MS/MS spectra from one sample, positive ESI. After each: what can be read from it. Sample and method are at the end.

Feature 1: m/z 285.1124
103.0548[0.04] = C8H7+
131.0493[0.34] = C9H7O+
179.0710[0.02] = C10H11O3+
181.0496[0.50] = C9H9O4+
233.9000[0.03]
285.1122[1.00] = C17H17O4+ (precursor)
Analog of Pinocembrin (O=C1CC(c2ccccc2)Oc2cc(O)cc(O)c21); mass difference +28.0313, +C2H4. Formula C17H16O4, [M+H]+. RT 5.7 min.

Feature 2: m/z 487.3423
79.9933[0.03]
95.0861[0.07] = C7H11+
100.9994[0.03]
107.0863[0.05] = C8H11+
109.1018[0.05] = C8H13+
111.8726[0.04]
119.0855[0.05] = C9H11+
121.1014[0.11] = C9H13+
122.9417[0.03]
133.1013[0.08] = C10H13+
135.1173[0.07] = C10H15+
145.1011[0.04] = C11H13+
147.1165[0.03] = C11H15+
159.1169[0.08] = C12H15+
161.1327[0.05] = C12H17+
163.1490[0.04] = C12H19+
163.7930[0.03]
173.1327[0.06] = C13H17+
175.1487[0.08] = C13H19+
177.1634[0.05] = C13H21+
187.1484[0.06] = C14H19+
189.1636[0.16] = C14H21+
199.1483[0.03]
201.1640[0.04] = C15H21+
205.1581[0.04]
207.1750[0.04] = C14H23O+
215.1430[0.04] = C15H19O+
217.1589[0.09] = C15H21O+
235.1697[0.06]
283.2464[0.03]
288.1979[0.03]
423.3280[0.06] = C29H43O2+ loss of CH2O2 + H2O
441.3360[0.10] = C29H45O3+ loss of CH2O2
451.3205[0.12] = C30H43O3+ loss of 2 H2O
469.3312[0.12]
487.3420[1.00] = C30H47O5+ (precursor)
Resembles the [M+H]+ spectrum of Maslinic acid (CC1(C)CCC2(C(=O)O)CCC3(C)C(=CCC4C5(C)CC(O)C(O)C(C)(C)C5CCC43C)C2C1, m/z 473.3625); the precursor differs by +O -H2. Likely C30H46O5, observed as [M+H]+. The scaffold is a hypothesis. RT 5.4 min.

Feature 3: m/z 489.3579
81.0707[0.05]
95.0862[0.07]
99.0813[0.06]
107.0864[0.13] = C8H11+
109.1019[0.07] = C8H13+
119.0858[0.24] = C9H11+
121.1021[0.11] = C9H13+
131.0863[0.18] = C10H11+
133.1016[0.16] = C10H13+
135.1174[0.09] = C10H15+
145.1015[0.11] = C11H13+
147.1169[0.39] = C11H15+
159.1177[0.11] = C12H15+
161.1335[0.08] = C12H17+
163.1121[0.07] = C11H15O+
163.1490[0.08]
173.1339[0.08] = C13H17+
175.1481[0.09] = C13H19+
177.1646[0.14] = C13H21+
187.1478[0.29] = C14H19+
189.1637[0.57] = C14H21+
191.1801[0.09] = C14H23+
199.1491[0.06] = C15H19+
201.1640[1.00] = C15H21+
203.1802[0.08]
205.1587[0.81] = C14H21O+
207.1746[0.13] = C14H23O+
217.1599[0.07]
219.1748[0.10] = C15H23O+
407.3312[0.54] = C29H43O+ loss of CH6O4
420.4395[0.06]
425.3385[0.24]
443.3469[0.06]
453.3372[0.27] = C30H45O3+ loss of 2 H2O
489.3510[0.12]
[M+H]+ of C30H48O5. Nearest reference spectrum euscaphic acid, CC1CCC2(C(=O)O)CCC3(C)C(=CCC4C5(C)CC(O)C(O)C(C)(C)C5CCC43C)C2C1(C)O; the fit is partial, so an isomer is as likely. RT 5.3 min.

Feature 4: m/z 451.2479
117.0702[0.05] = C9H9+
131.0856[0.03]
141.0701[0.10] = C11H9+
179.0856[0.06] = C14H11+
180.0417[0.04]
180.2249[0.04]
183.1177[0.06] = C14H15+
195.0651[1.00] = C10H11O4+
205.1009[0.35] = C16H13+
223.0964[0.16] = C12H15O4+
223.1156[0.18]
224.9401[0.04]
247.1481[0.07] = C19H19+
248.2676[0.03]
254.3170[0.03]
265.1600[0.04] = C19H21O+
414.8503[0.03]
433.2366[0.16] = C28H33O4+ loss of H2O
Tentative composition C28H35O5+. RT 5.6 min.

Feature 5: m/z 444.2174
93.0705[0.04]
103.0545[0.04]
107.0495[0.29] = C7H7O+
121.0651[1.00] = C8H9O+
195.0818[0.04]
199.0757[0.04] = C13H11O2+
211.0749[0.05] = C14H11O2+
213.0909[0.20] = C14H13O2+
225.0917[0.05] = C15H13O2+
319.1331[0.23] = C21H19O3+
333.1484[0.10] = C22H21O3+
427.1911[0.41] = C28H27O4+ loss of NH3
Perrottetin E 2, Oc1cccc(CCc2ccc(Oc3cc(CCc4cccc(O)c4)ccc3O)cc2)c1 or a close isomer (C28H26O4, [M+NH4]+). Class: Stilbenes. RT 5.6 min.
Chance of each structure for C28H26O4 [M+NH4]+: Oc1ccc(CCc2ccc(Oc3cc(CCc4cccc(O)c4)ccc3O)cc2)cc1: 0.14; Oc1ccc(CCc2ccc(O)c(Oc3ccc(CCc4cccc(O)c4)cc3)c2)cc1: 0.13; Perrottetin E 2, Oc1cccc(CCc2ccc(Oc3cc(CCc4cccc(O)c4)ccc3O)cc2)c1: 0.06; Oc1ccc(CCc2ccc(O)c(Oc3cccc(CCc4cccc(O)c4)c3)c2)cc1: 0.05; Oc1cccc(CCc2cccc(Oc3cc(CCc4cccc(O)c4)ccc3O)c2)c1: 0.05; none of these: 0.57

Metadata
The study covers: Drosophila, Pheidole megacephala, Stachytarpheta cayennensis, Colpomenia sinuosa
Mass spectrometer: Q Exactive
Extract: methanol-water (7:3)
Method: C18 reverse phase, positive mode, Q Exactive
Latitude and longitude as deposited: 21.59 N, 157.96 W
Project: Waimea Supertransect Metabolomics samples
